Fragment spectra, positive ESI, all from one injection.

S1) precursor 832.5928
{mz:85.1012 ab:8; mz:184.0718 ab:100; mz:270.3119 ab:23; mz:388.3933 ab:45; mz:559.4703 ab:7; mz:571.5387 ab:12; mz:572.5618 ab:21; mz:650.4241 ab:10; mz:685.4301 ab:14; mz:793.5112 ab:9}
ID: Lipid: PC 40:7 (C48H82NO8P, [M+H]+). Only the total of carbons and double bonds is known. RT 9.9 min.
Assigned peaks: 85.1012: C6H13+; 184.0718: C9H12O4+•; 388.3933: C27H50N+; 559.4703: C36H63O4+; 572.5618: C35H74NO4+

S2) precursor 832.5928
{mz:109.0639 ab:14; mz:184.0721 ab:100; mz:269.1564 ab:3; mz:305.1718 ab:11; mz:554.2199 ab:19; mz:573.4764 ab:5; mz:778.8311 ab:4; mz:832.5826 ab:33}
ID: [M+H]+ of PC 40:7, C48H82NO8P (rule-based lipid annotation). RT 12.5 min.
Assigned peaks: 109.0639: C7H9O+; 184.0721: C5H15NO4P+; 832.5826: C48H83NO8P+ precursor

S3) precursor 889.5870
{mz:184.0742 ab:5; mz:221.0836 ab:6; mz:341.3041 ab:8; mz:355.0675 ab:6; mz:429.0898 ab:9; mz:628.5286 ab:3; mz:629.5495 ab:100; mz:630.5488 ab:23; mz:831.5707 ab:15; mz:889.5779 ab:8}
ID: Ion C47H86O13P+, likely [M+H]+ of C47H85O13P; structure open. Class: Glycerophospholipids. RT 6.0 min.
Assigned peaks: 341.3041: C21H41O3+; 629.5495: C41H73O4+; 831.5707: C45H84O11P+; 889.5779: C47H86O13P+ precursor

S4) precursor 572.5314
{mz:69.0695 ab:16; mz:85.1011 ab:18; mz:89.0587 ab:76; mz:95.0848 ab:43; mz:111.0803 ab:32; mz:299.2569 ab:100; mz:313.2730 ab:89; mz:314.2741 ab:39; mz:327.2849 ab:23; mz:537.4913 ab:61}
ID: Head-group and chain ions give diacylglycerol: DG 15:0_16:0, C34H66O5, [M+NH4]+. Branching and the place of the chain on the backbone are not determined. RT 6.8 min.
Assigned peaks: 69.0695: C5H9+; 85.1011: C6H13+; 95.0848: C7H11+; 111.0803: C7H11O+; 299.2569: C18H35O3+; 313.2730: C19H37O3+

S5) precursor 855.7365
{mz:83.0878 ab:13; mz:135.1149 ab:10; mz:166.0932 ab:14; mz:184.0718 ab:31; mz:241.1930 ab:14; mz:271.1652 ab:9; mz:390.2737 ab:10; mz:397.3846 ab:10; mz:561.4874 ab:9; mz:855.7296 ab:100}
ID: sphingomyelin; SM 45:2;O2; C50H99N2O6P; [M+H]+. Only the total of carbons and double bonds is known. RT 7.3 min.
Assigned peaks: 397.3846: C29H49+; 855.7296: C50H100N2O6P+ precursor

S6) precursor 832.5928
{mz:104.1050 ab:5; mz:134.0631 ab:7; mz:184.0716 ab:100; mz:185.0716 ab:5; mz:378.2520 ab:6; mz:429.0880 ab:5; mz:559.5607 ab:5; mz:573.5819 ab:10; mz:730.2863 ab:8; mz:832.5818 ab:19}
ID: phosphatidylcholine; PC 40:7; C48H82NO8P; [M+H]+. RT 9.9 min.
Assigned peaks: 184.0716: C9H12O4+•; 832.5818: C48H83NO8P+ precursor

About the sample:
Mass spectrometer: 6560 Q-TOF LC/MS
Preparation in this study: Lipid extraction of zebrafish liver; LC-MS/MS on an Agilent 6560 ion mobility Q-TOF, MS2 acquisition of pooled QC samples.
Study design: Untargeted LC-HRMS lipidomics platform applied to zebrafish liver tissue.
Run type: pooled QC
Title: Lipidomics of zebrafish liver tissues
Repository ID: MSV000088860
